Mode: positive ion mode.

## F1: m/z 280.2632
**>50%** 263.2371 [C18H31O+ (loss of NH3)] 280.2634 [C18H34NO+ (precursor)]
**15-50%** 245.2266 [C18H29+ (loss of H2O + NH3)]
**<15%** 95.0852 [C7H11+ (loss of C11H23NO)] 109.1011 [C8H13+ (loss of C10H21NO)] 114.0914 [C6H12NO+ (loss of C12H22)] 123.1170 [C9H15+ (loss of C9H19NO)] 128.1070 [C7H14NO+ (loss of C11H20)] 135.1170 [C10H15+ (loss of C8H19NO)] 149.1324 [C11H17+ (loss of C7H17NO)] 163.1483 [C12H19+ (loss of C6H15NO)] 165.1638 [C12H21+ (loss of C6H13NO)] 179.1795 [C13H23+ (loss of C5H11NO)] 198.1852 [C12H24NO+ (loss of C6H10)]
Interpretation: Composition C18H34NO+; not identified further. Likely class: Fatty Acyls. (p = 1.00). Retention time: 36.0 min.

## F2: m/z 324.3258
**>50%** 324.3260 [C21H42NO+ (precursor)]
**<15%** 97.1008 [C7H13+] 264.0014 264.9870 289.2888 [C21H37+ (loss of H2O + NH3)] 307.2977
Interpretation: Composition C21H42NO+; not identified further. (p = 0.98). Retention time: 36.0 min.

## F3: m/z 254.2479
**>50%** 254.2478 [C16H32NO+ (precursor)]
**15-50%** 219.2109 [C16H27+ (loss of H2O + NH3)] 237.2215 [C16H29O+ (loss of NH3)]
**<15%** 95.0853 [C7H11+ (loss of C9H21NO)] 97.1009 [C7H13+ (loss of C9H19NO)] 109.1009 [C8H13+ (loss of C8H19NO)] 114.0912 [C6H12NO+ (loss of C10H20)] 123.1169 [C9H15+ (loss of C7H17NO)] 128.1069 [C7H14NO+ (loss of C9H18)] 135.1167 [C10H15+ (loss of C6H17NO)] 142.1227 [C8H16NO+ (loss of C8H16)] 149.1325 156.1382 [C9H18NO+ (loss of C7H14)] 163.1482
Interpretation: Likely formula C16H31NO ([M+H]+, ion C16H32NO+). Likely class: Fatty Acyls. (p = 0.91). Retention time: 36.4 min.

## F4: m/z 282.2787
**>50%** 282.2793 [C18H36NO+ (precursor)]
**15-50%** 247.2422 [C18H31+ (loss of H2O + NH3)] 265.2527 [C18H33O+ (loss of NH3)]
**<15%** 95.0853 [C7H11+ (loss of C11H25NO)] 97.1010 [C7H13+ (loss of C11H23NO)] 109.1010 [C8H13+ (loss of C10H23NO)] 111.1168 [C8H15+ (loss of C10H21NO)] 114.0913 [C6H12NO+ (loss of C12H24)] 121.1011 [C9H13+ (loss of C9H23NO)] 128.1071 [C7H14NO+ (loss of C11H22)] 135.1169 [C10H15+ (loss of C8H21NO)] 142.1226 [C8H16NO+ (loss of C10H20)] 149.1325 [C11H17+ (loss of C7H19NO)] 163.1482
Interpretation: FA 18:1 amide, C18H35NO, [M+H]+ (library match). Belongs to fatty acid amide. Retention time: 36.9 min.

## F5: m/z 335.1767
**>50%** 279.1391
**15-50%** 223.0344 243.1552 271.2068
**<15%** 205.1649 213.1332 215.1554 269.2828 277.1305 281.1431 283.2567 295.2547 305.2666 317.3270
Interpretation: No confident match or formula. Retention time: 36.9 min.

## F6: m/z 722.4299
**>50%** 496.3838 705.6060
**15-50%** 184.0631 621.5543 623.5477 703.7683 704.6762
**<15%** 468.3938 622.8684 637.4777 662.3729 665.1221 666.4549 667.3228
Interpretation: Unknown. Retention time: 37.3 min.

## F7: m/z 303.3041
**>50%** 303.3047 [C22H39+ (precursor)]
**<15%** 95.0852 [C7H11+] 107.0854 [C8H11+ (loss of C14H28)] 109.1010 [C8H13+ (loss of C14H26)] 121.1011 [C9H13+ (loss of C13H26)] 123.1168 [C9H15+ (loss of C13H24)] 135.1169 [C10H15+ (loss of C12H24)] 149.1324 [C11H17+ (loss of C11H22)] 163.1481 [C12H19+ (loss of C10H20)] 177.1639 [C13H21+ (loss of C9H18)] 191.1794 [C14H23+ (loss of C8H16)] 219.2109 [C16H27+ (loss of C6H12)] 233.2264 [C17H29+ (loss of C5H10)] 247.2421 [C18H31+ (loss of C4H8)]
Interpretation: Composition C22H39+; not identified further. (p = 1.00). Retention time: 37.7 min.

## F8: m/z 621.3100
**>50%** 509.1854 [C25H35O7P2+ (loss of C8H16)] 621.3099 [C33H51O7P2+ (precursor)]
**15-50%** 215.1431 [C15H19O+] 223.0520 [C11H12O3P+] 271.2057 [C19H27O+] 279.1144 [C15H20O3P+] 335.1772 [C19H28O3P+] 433.1541 [C19H31O7P2+ (loss of C14H20)] 453.1228 [C21H27O7P2+ (loss of C12H24)]
**<15%** 159.0806 [C11H11O+] 213.1640 [C16H21+] 243.1743 [C17H23O+] 397.0604 [C17H19O7P2+] 565.2478 [C29H43O7P2+ (loss of C4H8)]
Interpretation: Likely formula C33H50O7P2 ([M+H]+, ion C33H51O7P2+). Likely class: Benzene and substituted derivatives. (p = 0.96). Retention time: 37.7 min.
Chance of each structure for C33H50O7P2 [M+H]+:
  CC(C)(C)c1ccc(OP2OCC3(CO2)COP(=O)(Oc2ccc(C(C)(C)C)cc2C(C)(C)C)OC3)c(C(C)(C)C)c1 0.30
  CC(C)(C)c1ccc(OP2(=O)OCC3(CO2)COP(=O)(c2ccc(C(C)(C)C)cc2C(C)(C)C)OC3)c(C(C)(C)C)c1 (in silico) 0.04
  not listed 0.66

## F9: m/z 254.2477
**>50%** 254.2478 [C16H32NO+ (precursor)]
**15-50%** 219.2108 [C16H27+ (loss of H2O + NH3)] 237.2214 [C16H29O+ (loss of NH3)]
**<15%** 97.1009 [C7H13+ (loss of C9H19NO)] 109.1011 [C8H13+ (loss of C8H19NO)] 114.0912 [C6H12NO+ (loss of C10H20)] 121.1011 [C9H13+ (loss of C7H19NO)] 123.1167 [C9H15+ (loss of C7H17NO)] 128.1070 [C7H14NO+ (loss of C9H18)] 135.1168 [C10H15+ (loss of C6H17NO)] 142.1225 [C8H16NO+ (loss of C8H16)] 149.1324 163.1483 170.1539 [C10H20NO+ (loss of C6H12)]
Interpretation: Likely formula C16H31NO ([M+H]+, ion C16H32NO+). Likely class: Fatty Acyls. (p = 0.91). Retention time: 37.9 min.

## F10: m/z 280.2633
**>50%** 263.2372 [C18H31O+ (loss of NH3)] 280.2635 [C18H34NO+ (precursor)]
**15-50%** 245.2267 [C18H29+ (loss of H2O + NH3)]
**<15%** 95.0852 [C7H11+ (loss of C11H23NO)] 109.1011 [C8H13+ (loss of C10H21NO)] 114.0912 [C6H12NO+ (loss of C12H22)] 123.1168 [C9H15+ (loss of C9H19NO)] 135.1170 [C10H15+ (loss of C8H19NO)] 142.1228 [C8H16NO+ (loss of C10H18)] 149.1323 [C11H17+ (loss of C7H17NO)] 151.1482 [C11H19+ (loss of C7H15NO)] 163.1484 [C12H19+ (loss of C6H15NO)] 165.1638 [C12H21+ (loss of C6H13NO)] 179.1796 [C13H23+ (loss of C5H11NO)]
Interpretation: Composition C18H34NO+; not identified further. Likely class: Fatty Acyls. (p = 1.00). Retention time: 38.3 min.

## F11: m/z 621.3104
**>50%** 509.1852 [C25H35O7P2+ (loss of C8H16)] 621.3096 [C33H51O7P2+ (precursor)]
**15-50%** 215.1431 [C15H19O+] 223.0520 [C11H12O3P+] 271.2057 [C19H27O+] 279.1143 [C15H20O3P+] 335.1770 [C19H28O3P+] 433.1540 [C19H31O7P2+ (loss of C14H20)] 453.1225 [C21H27O7P2+ (loss of C12H24)]
**<15%** 159.0804 [C11H11O+] 193.0414 213.1637 [C16H21+] 243.1748 [C17H23O+] 565.2474 [C29H43O7P2+ (loss of C4H8)]
Interpretation: Likely formula C33H50O7P2 ([M+H]+, ion C33H51O7P2+). Likely class: Benzene and substituted derivatives. (p = 0.96). Retention time: 38.7 min.
Chance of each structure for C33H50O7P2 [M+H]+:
  CC(C)(C)c1ccc(OP2OCC3(CO2)COP(=O)(Oc2ccc(C(C)(C)C)cc2C(C)(C)C)OC3)c(C(C)(C)C)c1 0.30
  CC(C)(C)c1ccc(OP2(=O)OCC3(CO2)COP(=O)(c2ccc(C(C)(C)C)cc2C(C)(C)C)OC3)c(C(C)(C)C)c1 (in silico) 0.04
  not listed 0.66

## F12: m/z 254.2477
**>50%** 254.2477 [C16H32NO+ (precursor)]
**15-50%** 219.2108 [C16H27+ (loss of H2O + NH3)] 237.2213 [C16H29O+ (loss of NH3)]
**<15%** 95.0852 [C7H11+ (loss of C9H21NO)] 97.1010 [C7H13+ (loss of C9H19NO)] 114.0912 [C6H12NO+ (loss of C10H20)] 121.1011 [C9H13+ (loss of C7H19NO)] 123.1170 [C9H15+ (loss of C7H17NO)] 128.1070 [C7H14NO+ (loss of C9H18)] 135.1169 [C10H15+ (loss of C6H17NO)] 142.1227 [C8H16NO+ (loss of C8H16)] 149.1325 156.1383 [C9H18NO+ (loss of C7H14)] 163.1479
Interpretation: Likely formula C16H31NO ([M+H]+, ion C16H32NO+). Likely class: Fatty Acyls. (p = 0.91). Retention time: 38.9 min.

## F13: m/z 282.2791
**>50%** 282.2794 [C18H36NO+ (precursor)]
**15-50%** 247.2423 [C18H31+ (loss of H2O + NH3)] 265.2527 [C18H33O+ (loss of NH3)]
**<15%** 95.0853 [C7H11+ (loss of C11H25NO)] 97.1010 [C7H13+ (loss of C11H23NO)] 109.1011 [C8H13+ (loss of C10H23NO)] 111.1168 [C8H15+ (loss of C10H21NO)] 114.0913 [C6H12NO+ (loss of C12H24)] 121.1012 [C9H13+ (loss of C9H23NO)] 128.1071 [C7H14NO+ (loss of C11H22)] 135.1170 [C10H15+ (loss of C8H21NO)] 142.1228 [C8H16NO+ (loss of C10H20)] 149.1326 [C11H17+ (loss of C7H19NO)] 163.1482
Interpretation: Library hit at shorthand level: FA 18:1 amide | C18H35NO | [M+H]+. Belongs to fatty acid amide. Retention time: 39.0 min.

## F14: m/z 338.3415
**>50%** 338.3417 [C22H44NO+ (precursor)]
**15-50%** 303.3048 [C22H39+ (loss of H2O + NH3)] 321.3152 [C22H41O+ (loss of NH3)]
**<15%** 95.0852 97.1010 [C7H13+] 109.1011 [C8H13+] 111.1168 [C8H15+] 114.0912 [C6H12NO+] 128.1070 [C7H14NO+] 135.1169 [C10H15+] 142.1227 [C8H16NO+ (loss of C14H28)] 149.1325 [C11H17+ (loss of C11H27NO)] 156.1382 [C9H18NO+ (loss of C13H26)] 163.1480 [C12H19+ (loss of C10H25NO)]
Interpretation: [M+H]+ of FA 22:1 amide, C22H43NO; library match, given at the level the spectrum supports. The chain is known only by its carbons and double bonds. Class: fatty acid amide. Retention time: 39.3 min.

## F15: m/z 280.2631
**>50%** 245.2265 [C18H29+ (loss of H2O + NH3)] 263.2371 [C18H31O+ (loss of NH3)] 280.2634 [C18H34NO+ (precursor)]
**<15%** 95.0852 [C7H11+ (loss of C11H23NO)] 109.1010 [C8H13+ (loss of C10H21NO)] 114.0912 [C6H12NO+ (loss of C12H22)] 123.1167 [C9H15+ (loss of C9H19NO)] 128.1070 [C7H14NO+ (loss of C11H20)] 149.1326 [C11H17+ (loss of C7H17NO)] 151.1481 [C11H19+ (loss of C7H15NO)] 161.1327 163.1481 [C12H19+ (loss of C6H15NO)] 165.1638 [C12H21+ (loss of C6H13NO)] 179.1794 [C13H23+ (loss of C5H11NO)]
Interpretation: Composition C18H34NO+; not identified further. Likely class: Fatty Acyls. (p = 1.00). Retention time: 39.4 min.

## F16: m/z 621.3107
**>50%** 509.1853 [C25H35O7P2+ (loss of C8H16)] 621.3096 [C33H51O7P2+ (precursor)]
**15-50%** 215.1431 [C15H19O+] 223.0520 [C11H12O3P+] 271.2058 [C19H27O+] 279.1142 [C15H20O3P+] 335.1769 [C19H28O3P+] 433.1544 [C19H31O7P2+ (loss of C14H20)] 453.1230 [C21H27O7P2+ (loss of C12H24)]
**<15%** 159.0804 [C11H11O+] 213.1643 [C16H21+] 243.1738 [C17H23O+] 377.0903 [C15H23O7P2+] 565.2478 [C29H43O7P2+ (loss of C4H8)]
Interpretation: Likely formula C33H50O7P2 ([M+H]+, ion C33H51O7P2+). Likely class: Benzene and substituted derivatives. (p = 0.96). Retention time: 39.8 min.
Chance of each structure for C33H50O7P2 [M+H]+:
  CC(C)(C)c1ccc(OP2OCC3(CO2)COP(=O)(Oc2ccc(C(C)(C)C)cc2C(C)(C)C)OC3)c(C(C)(C)C)c1 0.30
  CC(C)(C)c1ccc(OP2(=O)OCC3(CO2)COP(=O)(c2ccc(C(C)(C)C)cc2C(C)(C)C)OC3)c(C(C)(C)C)c1 (in silico) 0.04
  not listed 0.66

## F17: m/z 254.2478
**>50%** 254.2478 [C16H32NO+ (precursor)]
**15-50%** 219.2109 [C16H27+ (loss of H2O + NH3)] 237.2215 [C16H29O+ (loss of NH3)]
**<15%** 97.1009 [C7H13+ (loss of C9H19NO)] 109.1010 [C8H13+ (loss of C8H19NO)] 114.0913 [C6H12NO+ (loss of C10H20)] 121.1012 [C9H13+ (loss of C7H19NO)] 123.1168 [C9H15+ (loss of C7H17NO)] 128.1069 [C7H14NO+ (loss of C9H18)] 135.1170 [C10H15+ (loss of C6H17NO)] 137.1324 [C10H17+ (loss of C6H15NO)] 142.1228 [C8H16NO+ (loss of C8H16)] 149.1324 163.1480
Interpretation: Likely formula C16H31NO ([M+H]+, ion C16H32NO+). Likely class: Fatty Acyls. (p = 0.91). Retention time: 39.9 min.

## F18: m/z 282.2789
**>50%** 282.2792 [C18H36NO+ (precursor)]
**15-50%** 247.2422 [C18H31+ (loss of H2O + NH3)] 265.2526 [C18H33O+ (loss of NH3)]
**<15%** 95.0852 [C7H11+ (loss of C11H25NO)] 97.1010 [C7H13+ (loss of C11H23NO)] 100.0755 [C5H10NO+ (loss of C13H26)] 109.1011 [C8H13+ (loss of C10H23NO)] 111.1167 [C8H15+ (loss of C10H21NO)] 114.0912 [C6H12NO+ (loss of C12H24)] 121.1011 [C9H13+ (loss of C9H23NO)] 128.1070 [C7H14NO+ (loss of C11H22)] 135.1169 [C10H15+ (loss of C8H21NO)] 149.1325 [C11H17+ (loss of C7H19NO)] 163.1482
Interpretation: C18H35NO, seen as [M+H]+: FA 18:1 amide. The chain is known only by its carbons and double bonds. (fatty acid amide). Retention time: 40.0 min.

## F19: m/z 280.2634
**>50%** 263.2371 [C18H31O+ (loss of NH3)] 280.2634 [C18H34NO+ (precursor)]
**15-50%** 245.2265 [C18H29+ (loss of H2O + NH3)]
**<15%** 95.0852 [C7H11+ (loss of C11H23NO)] 109.1010 [C8H13+ (loss of C10H21NO)] 114.0913 [C6H12NO+ (loss of C12H22)] 123.1171 [C9H15+ (loss of C9H19NO)] 128.1069 [C7H14NO+ (loss of C11H20)] 149.1326 [C11H17+ (loss of C7H17NO)] 151.1481 [C11H19+ (loss of C7H15NO)] 161.1326 163.1483 [C12H19+ (loss of C6H15NO)] 165.1636 [C12H21+ (loss of C6H13NO)] 179.1797 [C13H23+ (loss of C5H11NO)]
Interpretation: Composition C18H34NO+; not identified further. Likely class: Fatty Acyls. (p = 1.00). Retention time: 40.4 min.

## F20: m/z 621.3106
**>50%** 509.1857 [C25H35O7P2+ (loss of C8H16)] 621.3099 [C33H51O7P2+ (precursor)]
**15-50%** 215.1430 [C15H19O+] 223.0520 [C11H12O3P+] 271.2057 [C19H27O+] 279.1143 [C15H20O3P+] 335.1768 [C19H28O3P+] 433.1544 [C19H31O7P2+ (loss of C14H20)] 453.1234 [C21H27O7P2+ (loss of C12H24)]
**<15%** 159.0792 213.1642 [C16H21+] 243.1746 [C17H23O+] 377.0931 565.2541
Interpretation: Likely formula C33H50O7P2 ([M+H]+, ion C33H51O7P2+). Likely class: Benzene and substituted derivatives. (p = 0.96). Retention time: 40.8 min.
Chance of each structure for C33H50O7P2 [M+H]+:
  CC(C)(C)c1ccc(OP2OCC3(CO2)COP(=O)(Oc2ccc(C(C)(C)C)cc2C(C)(C)C)OC3)c(C(C)(C)C)c1 0.30
  CC(C)(C)c1ccc(OP2(=O)OCC3(CO2)COP(=O)(c2ccc(C(C)(C)C)cc2C(C)(C)C)OC3)c(C(C)(C)C)c1 (in silico) 0.04
  not listed 0.66

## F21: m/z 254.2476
**>50%** 254.2478 [C16H32NO+ (precursor)]
**15-50%** 219.2108 [C16H27+ (loss of H2O + NH3)] 237.2214 [C16H29O+ (loss of NH3)]
**<15%** 97.1009 [C7H13+ (loss of C9H19NO)] 100.0756 [C5H10NO+ (loss of C11H22)] 109.1010 [C8H13+ (loss of C8H19NO)] 114.0912 [C6H12NO+ (loss of C10H20)] 121.1013 [C9H13+ (loss of C7H19NO)] 123.1169 [C9H15+ (loss of C7H17NO)] 128.1070 [C7H14NO+ (loss of C9H18)] 135.1169 [C10H15+ (loss of C6H17NO)] 142.1226 [C8H16NO+ (loss of C8H16)] 149.1325 163.1481
Interpretation: Likely formula C16H31NO ([M+H]+, ion C16H32NO+). Likely class: Fatty Acyls. (p = 0.91). Retention time: 41.0 min.

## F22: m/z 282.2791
**>50%** 282.2792 [C18H36NO+ (precursor)]
**15-50%** 247.2422 [C18H31+ (loss of H2O + NH3)] 265.2526 [C18H33O+ (loss of NH3)]
**<15%** 95.0853 [C7H11+ (loss of C11H25NO)] 97.1009 [C7H13+ (loss of C11H23NO)] 109.1011 [C8H13+ (loss of C10H23NO)] 111.1167 [C8H15+ (loss of C10H21NO)] 114.0912 [C6H12NO+ (loss of C12H24)] 121.1012 [C9H13+ (loss of C9H23NO)] 128.1070 [C7H14NO+ (loss of C11H22)] 135.1169 [C10H15+ (loss of C8H21NO)] 142.1227 [C8H16NO+ (loss of C10H20)] 149.1325 [C11H17+ (loss of C7H19NO)] 163.1482
Interpretation: Lipid FA 18:1 amide (C18H35NO, [M+H]+), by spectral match. Class: fatty acid amide. Retention time: 41.1 min.

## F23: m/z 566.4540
**>50%** 104.1068 [C5H14NO+] 566.4538 [C30H65NO6P+ (precursor)]
**15-50%** 184.0733 [C5H15NO4P+]
**<15%** 124.9997 505.3026
Interpretation: Likely formula C30H64NO6P ([M+H]+, ion C30H65NO6P+). Likely class: Glycerophospholipids. (p = 0.99). Retention time: 41.1 min.

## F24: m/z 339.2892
**>50%** 339.2892 [C21H39O3+ (precursor)]
**<15%** 93.0697 [C7H9+] 95.0852 [C7H11+] 97.1010 [C7H13+] 107.0852 [C8H11+] 109.1010 [C8H13+] 111.1166 [C8H15+] 121.1011 [C9H13+] 123.1167 [C9H15+] 135.1169 [C10H15+] 149.1324 [C11H17+ (loss of C10H22O3)] 163.1479 [C12H19+ (loss of C9H20O3)] 247.2418 [C18H31+ (loss of C3H8O3)] 265.2527 [C18H33O+ (loss of C3H6O2)]
Interpretation: Composition C21H39O3+; not identified further. (p = 1.00). Retention time: 41.4 min.

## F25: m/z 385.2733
**>50%** 385.2734 [C25H37O3+ (precursor)]
**15-50%** 93.0695 [C7H9+] 119.0854 [C9H11+]
**<15%** 91.0539 [C7H7+] 95.0852 [C7H11+] 105.0696 [C8H9+] 107.0855 [C8H11+] 117.0698 [C9H9+] 121.1010 [C9H13+] 131.0855 [C10H11+] 133.1013 [C10H13+] 145.1010 [C11H13+] 159.1165 [C12H15+] 171.1167 [C13H15+]
Interpretation: Composition C25H37O3+; not identified further. (p = 1.00). Retention time: 41.5 min.

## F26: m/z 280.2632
**>50%** 263.2371 [C18H31O+ (loss of NH3)] 280.2635 [C18H34NO+ (precursor)]
**15-50%** 245.2266 [C18H29+ (loss of H2O + NH3)]
**<15%** 95.0852 [C7H11+ (loss of C11H23NO)] 109.1010 [C8H13+ (loss of C10H21NO)] 114.0911 [C6H12NO+ (loss of C12H22)] 123.1167 [C9H15+ (loss of C9H19NO)] 135.1171 [C10H15+ (loss of C8H19NO)] 142.1227 [C8H16NO+ (loss of C10H18)] 149.1323 [C11H17+ (loss of C7H17NO)] 151.1482 [C11H19+ (loss of C7H15NO)] 163.1482 [C12H19+ (loss of C6H15NO)] 165.1636 [C12H21+ (loss of C6H13NO)] 179.1797 [C13H23+ (loss of C5H11NO)]
Interpretation: Composition C18H34NO+; not identified further. Likely class: Fatty Acyls. (p = 1.00). Retention time: 41.6 min.

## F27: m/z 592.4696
**>50%** 104.1068 [C5H14NO+] 592.4699 [C32H67NO6P+ (precursor)]
**15-50%** 184.0733 [C5H15NO4P+]
**<15%** 124.9999 531.3186
Interpretation: [M+H]+ of LPC O-24:1, C32H66NO6P. (p = 0.94). Retention time: 41.8 min.

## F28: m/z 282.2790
**>50%** 282.2793 [C18H36NO+ (precursor)]
**15-50%** 247.2422 [C18H31+ (loss of H2O + NH3)] 265.2526 [C18H33O+ (loss of NH3)]
**<15%** 95.0853 [C7H11+ (loss of C11H25NO)] 97.1010 [C7H13+ (loss of C11H23NO)] 100.0755 [C5H10NO+ (loss of C13H26)] 109.1011 [C8H13+ (loss of C10H23NO)] 111.1168 [C8H15+ (loss of C10H21NO)] 114.0912 [C6H12NO+ (loss of C12H24)] 121.1011 [C9H13+ (loss of C9H23NO)] 128.1070 [C7H14NO+ (loss of C11H22)] 135.1169 [C10H15+ (loss of C8H21NO)] 149.1325 [C11H17+ (loss of C7H19NO)] 163.1481
Interpretation: Lipid FA 18:1 amide (C18H35NO, [M+H]+), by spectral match. Double-bond position and branching are not determined. Belongs to fatty acid amide. Retention time: 42.1 min.

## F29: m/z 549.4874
**>50%** 549.4872 [C35H65O4+ (precursor)]
**15-50%** 95.0852 [C7H11+] 97.1009 [C7H13+] 109.1009 [C8H13+] 121.1012 [C9H13+] 135.1168 [C10H15+] 237.2212 [C16H29O+]
**<15%** 111.1167 [C8H15+] 123.1166 [C9H15+] 137.1324 [C10H17+] 149.1322 [C11H17+] 219.2113 [C16H27+] 239.2369 [C16H31O+] 377.3965
Interpretation: Likely formula C35H66O5 ([M+H-H2O]+, ion C35H65O4+). Likely class: Glycerolipids. (p = 0.91). Retention time: 42.1 min.

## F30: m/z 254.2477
**>50%** 254.2477 [C16H32NO+ (precursor)]
**15-50%** 219.2108 [C16H27+ (loss of H2O + NH3)] 237.2215 [C16H29O+ (loss of NH3)]
**<15%** 97.1010 [C7H13+ (loss of C9H19NO)] 109.1011 [C8H13+ (loss of C8H19NO)] 114.0912 [C6H12NO+ (loss of C10H20)] 121.1009 [C9H13+ (loss of C7H19NO)] 123.1169 [C9H15+ (loss of C7H17NO)] 128.1070 [C7H14NO+ (loss of C9H18)] 135.1168 [C10H15+ (loss of C6H17NO)] 137.1327 [C10H17+ (loss of C6H15NO)] 142.1228 [C8H16NO+ (loss of C8H16)] 149.1324 163.1480
Interpretation: Likely formula C16H31NO ([M+H]+, ion C16H32NO+). Likely class: Fatty Acyls. (p = 0.91). Retention time: 42.1 min.

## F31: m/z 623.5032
**>50%** 95.0852 [C7H11+] 623.5043 [C41H67O4+ (precursor)]
**15-50%** 91.0538 [C7H7+] 93.0695 [C7H9+] 105.0696 [C8H9+] 107.0851 [C8H11+] 109.1009 [C8H13+] 117.0696 [C9H9+] 119.0854 [C9H11+] 123.1166 [C9H15+] 131.0856 [C10H11+] 133.1013 [C10H13+] 145.1012 [C11H13+] 313.2727 [C19H37O3+]
Interpretation: Likely formula C41H68O5 ([M+H-H2O]+, ion C41H67O4+). Likely class: Glycerolipids. (p = 0.95). Retention time: 42.4 min.

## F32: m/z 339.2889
**>50%** 339.2891 [C21H39O3+ (precursor)]
**15-50%** 95.0853 [C7H11+] 97.1009 [C7H13+] 121.1011 [C9H13+] 135.1169 [C10H15+]
**<15%** 93.0695 [C7H9+] 107.0850 [C8H11+] 109.1009 [C8H13+] 111.1167 [C8H15+] 123.1164 [C9H15+] 149.1324 [C11H17+ (loss of C10H22O3)] 163.1479 [C12H19+ (loss of C9H20O3)] 247.2412 [C18H31+ (loss of C3H8O3)] 265.2521 [C18H33O+ (loss of C3H6O2)]
Interpretation: Composition C21H39O3+; not identified further. (p = 1.00). Retention time: 42.5 min.

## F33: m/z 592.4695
**>50%** 104.1067 [C5H14NO+] 592.4700 [C32H67NO6P+ (precursor)]
**15-50%** 184.0733 [C5H15NO4P+]
**<15%** 125.0000
Interpretation: [M+H]+ of LPC O-24:1, C32H66NO6P. (p = 0.94). Retention time: 42.9 min.

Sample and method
Organism or sample type: Homo sapiens
Mass spectrometer: LTQ Orbitrap Velos
Sample: time: 3 hours; treatment: MERS-CoV expressing RFP infection; method: lipidomics, positive mode; material: Calu-3 2B4 cells
Dataset: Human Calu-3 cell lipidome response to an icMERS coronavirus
